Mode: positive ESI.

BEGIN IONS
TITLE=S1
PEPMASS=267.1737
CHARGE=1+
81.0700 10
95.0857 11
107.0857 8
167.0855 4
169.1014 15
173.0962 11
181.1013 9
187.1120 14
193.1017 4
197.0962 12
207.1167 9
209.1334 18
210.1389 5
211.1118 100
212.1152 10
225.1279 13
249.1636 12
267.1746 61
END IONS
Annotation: Ion formula C19H23O+; adduct and structure open. RT 229 s.
Fragment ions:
- 267.1746 precursor
- 249.1636 C19H21+ loss of H2O
- 225.1279 C16H17O+ loss of C3H6
- 211.1118 C15H15O+ loss of C4H8
- 209.1334 C16H17+ loss of C3H6O
- 207.1167 C16H15+ loss of C3H8O
- 197.0962 C14H13O+ loss of C5H10
- 193.1017 C15H13+ loss of C4H10O
- 187.1120 C13H15O+ loss of C6H8
- 181.1013 C14H13+ loss of C5H10O
- 173.0962 C12H13O+ loss of C7H10
- 169.1014 C13H13+ loss of C6H10O
- 167.0855 C13H11+
- 107.0857 C8H11+
- 95.0857 C7H11+
- 81.0700 C6H9+

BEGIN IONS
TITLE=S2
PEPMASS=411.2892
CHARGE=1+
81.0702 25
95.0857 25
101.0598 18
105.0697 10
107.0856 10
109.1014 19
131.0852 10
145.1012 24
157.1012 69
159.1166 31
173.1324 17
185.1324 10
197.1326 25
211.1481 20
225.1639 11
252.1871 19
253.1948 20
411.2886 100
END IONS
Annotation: Ion formula C27H39O3+; adduct and structure open. RT 239 s.
Fragment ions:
- 411.2886 precursor
- 253.1948 C19H25+
- 252.1871 C19H24+•
- 225.1639 C17H21+
- 211.1481 C16H19+
- 197.1326 C15H17+
- 185.1324 C14H17+
- 173.1324 C13H17+
- 159.1166 C12H15+
- 157.1012 C12H13+
- 145.1012 C11H13+
- 131.0852 C10H11+
- 109.1014 C8H13+
- 107.0856 C8H11+
- 105.0697 C8H9+
- 101.0598 C5H9O2+
- 95.0857 C7H11+
- 81.0702 C6H9+

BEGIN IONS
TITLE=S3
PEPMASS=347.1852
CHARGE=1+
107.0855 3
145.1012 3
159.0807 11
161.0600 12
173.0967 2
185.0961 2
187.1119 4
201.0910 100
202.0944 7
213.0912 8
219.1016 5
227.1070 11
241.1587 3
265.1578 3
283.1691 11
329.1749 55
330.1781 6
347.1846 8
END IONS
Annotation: Ion formula C20H27O5+; adduct and structure open. Likely class: Prenol lipids. RT 237 s.
Fragment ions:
- 347.1846 precursor
- 329.1749 C20H25O4+ loss of H2O
- 283.1691 C19H23O2+ loss of CH2O2 + H2O
- 227.1070 C15H15O2+
- 219.1016 C13H15O3+
- 213.0912 C14H13O2+
- 201.0910 C13H13O2+
- 161.0600 C10H9O2+
- 159.0807 C11H11O+

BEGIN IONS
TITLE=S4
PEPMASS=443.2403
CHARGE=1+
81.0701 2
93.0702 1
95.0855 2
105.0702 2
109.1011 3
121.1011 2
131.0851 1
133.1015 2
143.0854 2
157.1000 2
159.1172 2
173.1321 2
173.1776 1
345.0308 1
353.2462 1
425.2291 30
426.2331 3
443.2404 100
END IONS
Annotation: Ion C24H36NaO6+, likely [M+Na]+ of C24H36O6; structure open. RT 238 s.
Fragment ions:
- 443.2404 precursor
- 425.2291 C24H34NaO5+ loss of H2O
- 353.2462 C22H34NaO2+ loss of C2H2O4
- 173.1321 C13H17+
- 159.1172 C12H15+
- 143.0854 C11H11+
- 133.1015 C10H13+
- 131.0851 C10H11+
- 121.1011 C9H13+
- 109.1011 C8H13+
- 105.0702 C8H9+
- 95.0855 C7H11+
- 93.0702 C7H9+
- 81.0701 C6H9+

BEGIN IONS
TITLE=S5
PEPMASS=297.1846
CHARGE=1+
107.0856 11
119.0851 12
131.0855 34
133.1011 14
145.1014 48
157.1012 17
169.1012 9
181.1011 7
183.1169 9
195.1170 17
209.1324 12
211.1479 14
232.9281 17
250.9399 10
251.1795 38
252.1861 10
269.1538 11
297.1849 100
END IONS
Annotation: Ion formula C20H25O2+; adduct and structure open. RT 238 s.
Fragment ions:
- 297.1849 precursor
- 269.1538 C18H21O2+ loss of C2H4
- 251.1795 C19H23+ loss of CH2O2
- 211.1479 C16H19+ loss of C4H6O2
- 209.1324 C16H17+ loss of C4H8O2
- 195.1170 C15H15+
- 183.1169 C14H15+
- 181.1011 C14H13+
- 169.1012 C13H13+
- 157.1012 C12H13+
- 145.1014 C11H13+
- 133.1011 C10H13+
- 131.0855 C10H11+
- 119.0851 C9H11+
- 107.0856 C8H11+

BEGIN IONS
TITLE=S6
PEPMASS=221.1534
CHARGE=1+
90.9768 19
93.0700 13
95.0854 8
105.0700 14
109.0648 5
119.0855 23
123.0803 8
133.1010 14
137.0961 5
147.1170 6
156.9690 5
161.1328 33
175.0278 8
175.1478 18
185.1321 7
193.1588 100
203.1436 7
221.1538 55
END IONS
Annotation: Ion formula C14H21O2+; adduct and structure open. RT 224 s.
Fragment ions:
- 221.1538 precursor
- 203.1436 C14H19O+ loss of H2O
- 193.1588 C13H21O+ loss of CO
- 185.1321 C14H17+ loss of 2 H2O
- 175.1478 C13H19+ loss of CH2O2
- 161.1328 C12H17+ loss of C2H4O2
- 147.1170 C11H15+ loss of C3H6O2
- 137.0961 C9H13O+ loss of C5H8O
- 133.1010 C10H13+ loss of C4H8O2
- 123.0803 C8H11O+ loss of C6H10O
- 119.0855 C9H11+
- 109.0648 C7H9O+
- 105.0700 C8H9+
- 95.0854 C7H11+
- 93.0700 C7H9+

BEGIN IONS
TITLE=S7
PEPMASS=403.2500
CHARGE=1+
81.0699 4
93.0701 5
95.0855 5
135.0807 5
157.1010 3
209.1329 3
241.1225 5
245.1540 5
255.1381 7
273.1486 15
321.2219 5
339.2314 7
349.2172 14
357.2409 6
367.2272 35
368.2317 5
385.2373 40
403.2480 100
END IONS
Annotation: Ion formula C24H35O5+; adduct and structure open. Likely class: Steroids and steroid derivatives. RT 247 s.
Fragment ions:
- 403.2480 precursor
- 385.2373 C24H33O4+ loss of H2O
- 367.2272 C24H31O3+ loss of 2 H2O
- 349.2172 C24H29O2+ loss of 3 H2O
- 339.2314 C23H31O2+ loss of CH2O2 + H2O
- 321.2219 C23H29O+ loss of CH6O4
- 273.1486 C17H21O3+
- 255.1381 C17H19O2+
- 245.1540 C16H21O2+
- 241.1225 C16H17O2+
- 209.1329 C16H17+
- 157.1010 C12H13+
- 135.0807 C9H11O+
- 95.0855 C7H11+
- 93.0701 C7H9+
- 81.0699 C6H9+

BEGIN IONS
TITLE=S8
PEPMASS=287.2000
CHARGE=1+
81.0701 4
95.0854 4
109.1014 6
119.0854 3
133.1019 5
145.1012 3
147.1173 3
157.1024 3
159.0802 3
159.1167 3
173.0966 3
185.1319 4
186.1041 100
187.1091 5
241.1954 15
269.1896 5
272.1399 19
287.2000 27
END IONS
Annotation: Ion formula C19H27O2+; adduct and structure open. RT 224 s.
Fragment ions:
- 287.2000 precursor
- 269.1896 C19H25O+ loss of H2O
- 241.1954 C18H25+ loss of CH2O2
- 186.1041 C13H14O+•
- 185.1319 C14H17+
- 133.1019 C10H13+
- 109.1014 C8H13+
- 95.0854 C7H11+

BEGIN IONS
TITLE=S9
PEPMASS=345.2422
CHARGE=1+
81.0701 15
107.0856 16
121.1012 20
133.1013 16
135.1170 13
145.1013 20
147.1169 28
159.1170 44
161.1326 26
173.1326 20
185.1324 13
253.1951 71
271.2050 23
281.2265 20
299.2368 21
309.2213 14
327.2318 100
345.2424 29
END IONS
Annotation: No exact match. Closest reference: a known compound, CC1(C(=O)O)CCCC2(C)C1CCC13CC(CCC21)C1(CO)OC31 ([M+H-H2O]+ 317.2111), shifted by +28.0313 (+C2H4). Ion formula C22H33O3+. The formula is firmer than the structure. RT 241 s.
Fragment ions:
- 345.2424 precursor
- 327.2318 C22H31O2+ loss of H2O
- 309.2213 C22H29O+ loss of 2 H2O
- 299.2368 C21H31O+ loss of CH2O2
- 281.2265 C21H29+ loss of CH2O2 + H2O
- 271.2050 C19H27O+ loss of C3H6O2
- 253.1951 C19H25+ loss of C3H8O3
- 185.1324 C14H17+
- 173.1326 C13H17+
- 161.1326 C12H17+
- 159.1170 C12H15+
- 147.1169 C11H15+
- 145.1013 C11H13+
- 135.1170 C10H15+
- 133.1013 C10H13+
- 121.1012 C9H13+
- 107.0856 C8H11+
- 81.0701 C6H9+

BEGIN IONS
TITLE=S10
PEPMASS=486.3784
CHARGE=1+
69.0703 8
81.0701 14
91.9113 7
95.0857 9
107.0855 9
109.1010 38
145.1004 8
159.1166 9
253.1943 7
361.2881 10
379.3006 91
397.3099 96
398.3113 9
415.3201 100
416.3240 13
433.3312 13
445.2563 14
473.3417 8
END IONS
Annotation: Ion C27H52NO6+, likely [M+NH4]+ of C27H48O6; structure open. Likely class: Steroids and steroid derivatives. RT 241 s.
Fragment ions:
- 433.3312 C27H45O4+ loss of 2 H2O + NH3
- 415.3201 C27H43O3+ loss of H9NO3
- 397.3099 C27H41O2+ loss of H11NO4
- 253.1943 C19H25+
- 159.1166 C12H15+
- 145.1004 C11H13+
- 109.1010 C8H13+
- 107.0855 C8H11+
- 95.0857 C7H11+
- 81.0701 C6H9+
- 69.0703 C5H9+

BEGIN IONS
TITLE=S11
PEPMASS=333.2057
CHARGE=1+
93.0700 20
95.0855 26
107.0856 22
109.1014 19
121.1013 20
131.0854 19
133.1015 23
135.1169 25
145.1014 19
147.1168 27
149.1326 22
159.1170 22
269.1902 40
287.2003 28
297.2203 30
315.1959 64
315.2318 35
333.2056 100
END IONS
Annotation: Ion formula C20H29O4+; adduct and structure open. RT 239 s.
Structure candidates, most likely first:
- CC(C)(O)c1ccc2c(c1)C(O)CC1C(C)(C(=O)O)CCCC21C as [M+H]+ 0.06
- CC1(C(=O)O)CCCC2(C)C1CCC13CC(CC(O)C21)C1(CO1)C3O as [M+H-H2O]+ 0.04
- not listed 0.90
Fragment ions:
- 333.2056 precursor
- 315.1959 C20H27O3+ loss of H2O
- 287.2003 C19H27O2+ loss of CH2O2
- 269.1902 C19H25O+ loss of CH2O2 + H2O
- 159.1170 C12H15+
- 149.1326 C11H17+
- 147.1168 C11H15+
- 145.1014 C11H13+
- 135.1169 C10H15+
- 133.1015 C10H13+
- 131.0854 C10H11+
- 121.1013 C9H13+
- 109.1014 C8H13+
- 107.0856 C8H11+
- 95.0855 C7H11+
- 93.0700 C7H9+

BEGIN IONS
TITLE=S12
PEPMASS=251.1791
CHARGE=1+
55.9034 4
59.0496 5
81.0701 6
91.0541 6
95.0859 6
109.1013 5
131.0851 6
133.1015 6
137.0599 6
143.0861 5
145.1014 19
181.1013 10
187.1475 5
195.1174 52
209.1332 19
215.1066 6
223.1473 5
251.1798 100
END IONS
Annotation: Ion formula C19H23+; adduct and structure open. RT 239 s.
Fragment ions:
- 251.1798 precursor
- 209.1332 C16H17+ loss of C3H6
- 195.1174 C15H15+ loss of C4H8
- 187.1475 C14H19+ loss of C5H4
- 181.1013 C14H13+ loss of C5H10
- 145.1014 C11H13+
- 143.0861 C11H11+
- 133.1015 C10H13+
- 131.0851 C10H11+
- 109.1013 C8H13+
- 95.0859 C7H11+
- 91.0541 C7H7+
- 81.0701 C6H9+

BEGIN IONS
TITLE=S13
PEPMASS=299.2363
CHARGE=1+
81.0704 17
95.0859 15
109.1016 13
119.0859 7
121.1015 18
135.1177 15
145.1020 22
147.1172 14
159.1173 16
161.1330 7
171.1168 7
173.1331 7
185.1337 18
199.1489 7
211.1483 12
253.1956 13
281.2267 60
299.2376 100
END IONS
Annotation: Ion formula C21H31O+; adduct and structure open. RT 242 s.
Structure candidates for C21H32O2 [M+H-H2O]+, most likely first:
- 5beta-pregnan-3,20-dione, CC(=O)C1CCC2C3CCC4CC(=O)CCC4(C)C3CCC12C 0.25
- C=C1CCC2C3CCC4CC(C)(O)CCC4(C=O)C3CCC12C 0.04
- not listed 0.71
Fragment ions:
- 299.2376 precursor
- 281.2267 C21H29+ loss of H2O
- 253.1956 C19H25+ loss of C2H6O
- 211.1483 C16H19+ loss of C5H12O
- 199.1489 C15H19+
- 173.1331 C13H17+
- 171.1168 C13H15+
- 161.1330 C12H17+
- 159.1173 C12H15+
- 147.1172 C11H15+
- 145.1020 C11H13+
- 135.1177 C10H15+
- 121.1015 C9H13+
- 119.0859 C9H11+
- 109.1016 C8H13+
- 95.0859 C7H11+
- 81.0704 C6H9+

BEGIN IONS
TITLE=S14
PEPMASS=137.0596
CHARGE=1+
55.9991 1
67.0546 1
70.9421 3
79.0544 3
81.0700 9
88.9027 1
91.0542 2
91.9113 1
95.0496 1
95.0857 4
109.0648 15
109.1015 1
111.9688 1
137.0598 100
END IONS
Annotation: Ion formula C8H9O2+; adduct and structure open. RT 244 s.
Fragment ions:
- 137.0598 precursor
- 109.0648 C7H9O+ loss of CO
- 95.0496 C6H7O+ loss of C2H2O
- 91.0542 C7H7+ loss of CH2O2
- 81.0700 C6H9+ loss of C2O2
- 79.0544 C6H7+ loss of C2H2O2
- 67.0546 C5H7+ loss of C3H2O2

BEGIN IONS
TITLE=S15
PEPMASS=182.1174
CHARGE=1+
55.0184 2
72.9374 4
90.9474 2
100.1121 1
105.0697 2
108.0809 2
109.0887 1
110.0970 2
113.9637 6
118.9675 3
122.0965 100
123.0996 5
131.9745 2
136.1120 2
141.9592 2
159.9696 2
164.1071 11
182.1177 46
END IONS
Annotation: Ion C10H16NO2+, likely [M+H]+ of C10H15NO2; structure open. RT 244 s.
Fragment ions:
- 182.1177 precursor
- 164.1071 C10H14NO+ loss of H2O
- 122.0965 C8H12N+ loss of C2H4O2

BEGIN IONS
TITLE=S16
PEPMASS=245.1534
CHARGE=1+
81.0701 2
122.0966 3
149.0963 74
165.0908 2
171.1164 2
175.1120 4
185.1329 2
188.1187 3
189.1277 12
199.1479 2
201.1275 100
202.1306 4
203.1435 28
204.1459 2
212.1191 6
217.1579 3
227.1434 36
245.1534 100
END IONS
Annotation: Ion formula C16H21O2+; adduct and structure open. RT 242 s.
Fragment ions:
- 245.1534 precursor
- 227.1434 C16H19O+ loss of H2O
- 203.1435 C14H19O+ loss of C2H2O
- 201.1275 C14H17O+ loss of C2H4O
- 189.1277 C13H17O+ loss of C3H4O
- 149.0963 C10H13O+ loss of C6H8O

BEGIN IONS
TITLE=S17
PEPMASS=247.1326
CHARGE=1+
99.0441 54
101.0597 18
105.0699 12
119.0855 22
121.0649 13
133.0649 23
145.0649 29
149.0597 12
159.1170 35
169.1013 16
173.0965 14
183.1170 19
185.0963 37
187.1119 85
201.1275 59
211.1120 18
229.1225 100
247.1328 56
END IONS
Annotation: Ion formula C15H19O3+; adduct and structure open. RT 238 s.
Fragment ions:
- 247.1328 precursor
- 229.1225 C15H17O2+ loss of H2O
- 211.1120 C15H15O+ loss of 2 H2O
- 201.1275 C14H17O+ loss of CH2O2
- 187.1119 C13H15O+ loss of C2H4O2
- 185.0963 C13H13O+ loss of C2H6O2
- 183.1170 C14H15+ loss of CH2O2 + H2O
- 173.0965 C12H13O+ loss of C3H6O2
- 169.1013 C13H13+ loss of C2H6O3
- 159.1170 C12H15+ loss of C3H4O3
- 149.0597 C9H9O2+ loss of C6H10O
- 145.0649 C10H9O+
- 133.0649 C9H9O+
- 121.0649 C8H9O+
- 119.0855 C9H11+
- 105.0699 C8H9+
- 101.0597 C5H9O2+
- 99.0441 C5H7O2+

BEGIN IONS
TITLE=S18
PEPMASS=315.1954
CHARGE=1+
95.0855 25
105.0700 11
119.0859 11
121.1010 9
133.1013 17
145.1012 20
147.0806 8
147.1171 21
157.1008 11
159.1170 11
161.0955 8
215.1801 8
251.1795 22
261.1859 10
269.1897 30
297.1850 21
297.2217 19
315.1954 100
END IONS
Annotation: Ion formula C20H27O3+; adduct and structure open. RT 227 s.
Structure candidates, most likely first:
- CC(C)(O)c1ccc2c(c1)C(O)CC1C(C)(C(=O)O)CCCC21C as [M+H-H2O]+ 0.08
- CC(C)c1ccc2c(c1)C(=O)CC1C(C)(C(=O)O)CCCC21C as [M+H]+ 0.05
- CC(C)c1ccc2c(c1)C(OO)CC1C(C)(C(=O)O)CCCC21C as [M+H-H2O]+ 0.05
- not listed 0.82
Fragment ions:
- 315.1954 precursor
- 297.1850 C20H25O2+ loss of H2O
- 269.1897 C19H25O+ loss of CH2O2
- 261.1859 C17H25O2+ loss of C3H2O
- 251.1795 C19H23+ loss of CH2O2 + H2O
- 215.1801 C16H23+
- 161.0955 C11H13O+
- 159.1170 C12H15+
- 157.1008 C12H13+
- 147.1171 C11H15+
- 147.0806 C10H11O+
- 145.1012 C11H13+
- 133.1013 C10H13+
- 121.1010 C9H13+
- 119.0859 C9H11+
- 105.0700 C8H9+
- 95.0855 C7H11+

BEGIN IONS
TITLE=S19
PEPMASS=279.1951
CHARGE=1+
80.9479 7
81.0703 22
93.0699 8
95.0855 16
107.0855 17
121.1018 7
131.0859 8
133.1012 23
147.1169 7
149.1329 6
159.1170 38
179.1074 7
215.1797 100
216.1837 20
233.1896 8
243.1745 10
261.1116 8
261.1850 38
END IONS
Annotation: Ion formula C17H27O3+; adduct and structure open. RT 228 s.
Fragment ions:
- 261.1850 C17H25O2+ loss of H2O
- 243.1745 C17H23O+ loss of 2 H2O
- 233.1896 C16H25O+ loss of CH2O2
- 215.1797 C16H23+ loss of CH2O2 + H2O
- 179.1074 C11H15O2+
- 159.1170 C12H15+
- 149.1329 C11H17+
- 147.1169 C11H15+
- 133.1012 C10H13+
- 131.0859 C10H11+
- 121.1018 C9H13+
- 107.0855 C8H11+
- 95.0855 C7H11+
- 93.0699 C7H9+
- 81.0703 C6H9+

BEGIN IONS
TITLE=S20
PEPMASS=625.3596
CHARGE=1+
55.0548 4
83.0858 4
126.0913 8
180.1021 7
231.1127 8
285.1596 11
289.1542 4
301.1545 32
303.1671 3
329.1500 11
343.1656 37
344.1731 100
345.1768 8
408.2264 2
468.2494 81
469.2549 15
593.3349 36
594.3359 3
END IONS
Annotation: Ion C34H49N4O7+, likely [M+H]+ of C34H48N4O7; structure open. RT 230 s.
Fragment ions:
- 593.3349 C33H45N4O6+ loss of CH4O
- 468.2494 C26H34N3O5+
- 344.1731 C19H24N2O4+•
- 343.1656 C19H23N2O4+
- 329.1500 C18H21N2O4+
- 301.1545 C17H21N2O3+
- 285.1596 C17H21N2O2+
- 231.1127 C13H15N2O2+
- 180.1021 C10H14NO2+
- 126.0913 C7H12NO+
- 83.0858 C6H11+

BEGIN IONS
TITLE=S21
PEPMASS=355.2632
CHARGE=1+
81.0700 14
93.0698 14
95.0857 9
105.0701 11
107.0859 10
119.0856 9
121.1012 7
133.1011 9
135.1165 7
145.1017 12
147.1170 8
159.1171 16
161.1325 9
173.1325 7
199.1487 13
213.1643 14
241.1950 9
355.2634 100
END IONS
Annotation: Ion formula C24H35O2+; adduct and structure open. RT 228 s.
Fragment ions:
- 355.2634 precursor
- 241.1950 C18H25+
- 213.1643 C16H21+
- 199.1487 C15H19+
- 173.1325 C13H17+
- 161.1325 C12H17+
- 159.1171 C12H15+
- 147.1170 C11H15+
- 145.1017 C11H13+
- 135.1165 C10H15+
- 133.1011 C10H13+
- 121.1012 C9H13+
- 119.0856 C9H11+
- 107.0859 C8H11+
- 105.0701 C8H9+
- 95.0857 C7H11+
- 93.0698 C7H9+
- 81.0700 C6H9+

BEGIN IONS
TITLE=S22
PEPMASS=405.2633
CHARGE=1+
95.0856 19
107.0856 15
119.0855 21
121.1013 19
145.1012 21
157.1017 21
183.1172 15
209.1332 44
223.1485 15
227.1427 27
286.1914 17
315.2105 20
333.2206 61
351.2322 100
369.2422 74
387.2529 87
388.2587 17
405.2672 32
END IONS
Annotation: Ion C24H37O5+, likely [M+H]+ of C24H36O5; structure open. Likely class: Steroids and steroid derivatives. RT 242 s.
Structure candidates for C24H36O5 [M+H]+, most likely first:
- 12alpha-hydroxy-3,7-diketocholanic acid, CC(CCC(=O)O)C1CCC2C3C(=O)CC4CC(=O)CCC4(C)C3CC(O)C12C 0.15
- 3alpha,12alpha-Dihydroxy-6-oxo-5beta-chol-7-en-24-oic Acid, CC(CCC(=O)O)C1CCC2C3=CC(=O)C4CC(O)CCC4(C)C3CC(O)C21C 0.09
- 6,7-diketolithocholic acid, CC(CCC(=O)O)C1CCC2C3C(=O)C(=O)C4CC(O)CCC4(C)C3CCC12C 0.04
- 3alpha-Hydroxy-1,7-dioxo-5beta-cholan-24-oic Acid, CC(CCC(=O)O)C1CCC2C3C(=O)CC4CC(O)CC(=O)C4(C)C3CCC12C 0.04
- 2beta,3beta-Dihydroxy-6-oxo-5alpha-chol-7-en-24-oic acid, CC(CCC(=O)O)C1CCC2C3=CC(=O)C4CC(O)C(O)CC4(C)C3CCC21C 0.03
- not listed 0.65
Fragment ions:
- 405.2672 precursor
- 387.2529 C24H35O4+ loss of H2O
- 369.2422 C24H33O3+ loss of 2 H2O
- 351.2322 C24H31O2+ loss of 3 H2O
- 333.2206 C24H29O+ loss of H8O4
- 315.2105 C24H27+ loss of H10O5
- 227.1427 C16H19O+
- 209.1332 C16H17+
- 183.1172 C14H15+
- 157.1017 C12H13+
- 145.1012 C11H13+
- 121.1013 C9H13+
- 119.0855 C9H11+
- 107.0856 C8H11+
- 95.0856 C7H11+

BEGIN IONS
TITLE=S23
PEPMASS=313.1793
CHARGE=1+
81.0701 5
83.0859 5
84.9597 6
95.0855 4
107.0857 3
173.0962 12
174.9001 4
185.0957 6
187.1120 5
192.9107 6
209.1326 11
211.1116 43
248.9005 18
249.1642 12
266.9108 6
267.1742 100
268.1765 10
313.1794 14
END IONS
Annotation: Ion formula C20H25O3+; adduct and structure open. RT 230 s.
Fragment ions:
- 313.1794 precursor
- 267.1742 C19H23O+ loss of CH2O2
- 249.1642 C19H21+ loss of CH2O2 + H2O
- 211.1116 C15H15O+
- 209.1326 C16H17+
- 187.1120 C13H15O+
- 185.0957 C13H13O+
- 173.0962 C12H13O+
- 95.0855 C7H11+
- 83.0859 C6H11+
- 81.0701 C6H9+

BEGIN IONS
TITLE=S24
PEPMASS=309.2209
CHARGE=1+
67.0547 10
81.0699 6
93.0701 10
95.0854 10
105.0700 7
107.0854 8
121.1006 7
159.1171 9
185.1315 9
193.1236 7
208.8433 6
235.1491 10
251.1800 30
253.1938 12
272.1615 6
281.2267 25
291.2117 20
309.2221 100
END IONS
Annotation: Ion formula probably C22H29O+. RT 242 s.
Fragment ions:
- 309.2221 precursor
- 291.2117 C22H27+ loss of H2O
- 281.2267 C21H29+ loss of CO
- 251.1800 C19H23+ loss of C3H6O
- 235.1491 C18H19+ loss of C4H10O
- 159.1171 C12H15+
- 121.1006 C9H13+
- 107.0854 C8H11+
- 105.0700 C8H9+
- 95.0854 C7H11+
- 93.0701 C7H9+
- 81.0699 C6H9+
- 67.0547 C5H7+

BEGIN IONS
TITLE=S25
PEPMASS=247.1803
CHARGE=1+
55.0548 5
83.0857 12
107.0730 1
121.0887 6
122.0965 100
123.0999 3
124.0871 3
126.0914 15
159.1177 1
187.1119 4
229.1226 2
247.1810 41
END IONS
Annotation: Ion formula C15H23N2O+; adduct and structure open. RT 246 s.
Fragment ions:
- 247.1810 precursor
- 187.1119 C13H15O+ loss of C2H8N2
- 126.0914 C7H12NO+
- 122.0965 C8H12N+
- 83.0857 C6H11+
- 55.0548 C4H7+

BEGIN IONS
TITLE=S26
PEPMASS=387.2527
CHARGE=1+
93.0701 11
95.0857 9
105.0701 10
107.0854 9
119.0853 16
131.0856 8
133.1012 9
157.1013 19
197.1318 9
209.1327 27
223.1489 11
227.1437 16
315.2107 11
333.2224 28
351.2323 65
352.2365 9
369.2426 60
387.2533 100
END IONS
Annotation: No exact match. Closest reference: 3alpha,6beta,7beta,12alpha-Tetrahydroxy-5beta-cholan-24-oic Acid, CC(CCC(=O)O)C1CCC2C3C(O)C(O)C4CC(O)CCC4(C)C3CC(O)C12C ([M+H-2H2O]+ 389.2686), shifted by -2.0157 (-H2). That gives C24H35O4+. The link is tentative. May be an in-source fragment of S22. RT 241 s.
Fragment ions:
- 387.2533 precursor
- 369.2426 C24H33O3+ loss of H2O
- 351.2323 C24H31O2+ loss of 2 H2O
- 333.2224 C24H29O+ loss of 3 H2O
- 315.2107 C24H27+ loss of H8O4
- 227.1437 C16H19O+
- 223.1489 C17H19+
- 209.1327 C16H17+
- 197.1318 C15H17+
- 157.1013 C12H13+
- 133.1012 C10H13+
- 131.0856 C10H11+
- 119.0853 C9H11+
- 107.0854 C8H11+
- 105.0701 C8H9+
- 95.0857 C7H11+
- 93.0701 C7H9+

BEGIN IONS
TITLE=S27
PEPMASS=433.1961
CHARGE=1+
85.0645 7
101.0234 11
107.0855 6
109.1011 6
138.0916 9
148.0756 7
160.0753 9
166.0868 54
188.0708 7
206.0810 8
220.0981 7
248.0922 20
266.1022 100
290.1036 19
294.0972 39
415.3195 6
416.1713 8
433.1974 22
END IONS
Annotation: Ion formula C22H29N2O7+; adduct and structure open. RT 243 s.
Fragment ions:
- 433.1974 precursor
- 416.1713 C22H26NO7+ loss of NH3
- 294.0972 C14H16NO6+
- 290.1036 C15H16NO5+
- 266.1022 C13H16NO5+
- 248.0922 C13H14NO4+
- 206.0810 C11H12NO3+
- 188.0708 C11H10NO2+
- 166.0868 C9H12NO2+
- 160.0753 C10H10NO+
- 148.0756 C9H10NO+
- 138.0916 C8H12NO+
- 109.1011 C8H13+
- 107.0855 C8H11+
- 101.0234 C4H5O3+
- 85.0645 C5H9O+

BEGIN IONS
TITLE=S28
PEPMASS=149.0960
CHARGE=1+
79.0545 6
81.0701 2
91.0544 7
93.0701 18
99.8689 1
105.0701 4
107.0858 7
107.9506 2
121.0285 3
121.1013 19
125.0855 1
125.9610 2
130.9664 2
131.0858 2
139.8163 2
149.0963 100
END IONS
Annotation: Ion formula C10H13O+; adduct and structure open. RT 244 s.
Fragment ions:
- 149.0963 precursor
- 131.0858 C10H11+ loss of H2O
- 121.1013 C9H13+ loss of CO
- 107.0858 C8H11+ loss of C2H2O
- 105.0701 C8H9+ loss of C2H4O
- 93.0701 C7H9+ loss of C3H4O
- 91.0544 C7H7+ loss of C3H6O
- 81.0701 C6H9+ loss of C4H4O
- 79.0545 C6H7+ loss of C4H6O

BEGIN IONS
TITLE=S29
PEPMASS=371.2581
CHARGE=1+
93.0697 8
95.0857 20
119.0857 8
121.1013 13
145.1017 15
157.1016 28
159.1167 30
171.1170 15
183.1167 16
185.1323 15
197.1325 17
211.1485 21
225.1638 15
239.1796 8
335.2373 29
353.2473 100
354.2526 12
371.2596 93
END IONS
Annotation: Ion formula C24H35O3+; adduct and structure open. RT 235 s.
Fragment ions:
- 371.2596 precursor
- 353.2473 C24H33O2+ loss of H2O
- 335.2373 C24H31O+ loss of 2 H2O
- 239.1796 C18H23+
- 225.1638 C17H21+
- 211.1485 C16H19+
- 197.1325 C15H17+
- 185.1323 C14H17+
- 183.1167 C14H15+
- 171.1170 C13H15+
- 159.1167 C12H15+
- 157.1016 C12H13+
- 145.1017 C11H13+
- 121.1013 C9H13+
- 119.0857 C9H11+
- 95.0857 C7H11+
- 93.0697 C7H9+

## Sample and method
Sample origin: Rattus norvegicus
Instrument: Q Exactive
Preparation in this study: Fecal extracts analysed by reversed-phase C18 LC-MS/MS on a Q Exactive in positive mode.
Setting: normal light-dark cycle
Material: feces
Treatment: control diet
Project: ONR Primary - Rat - fecal
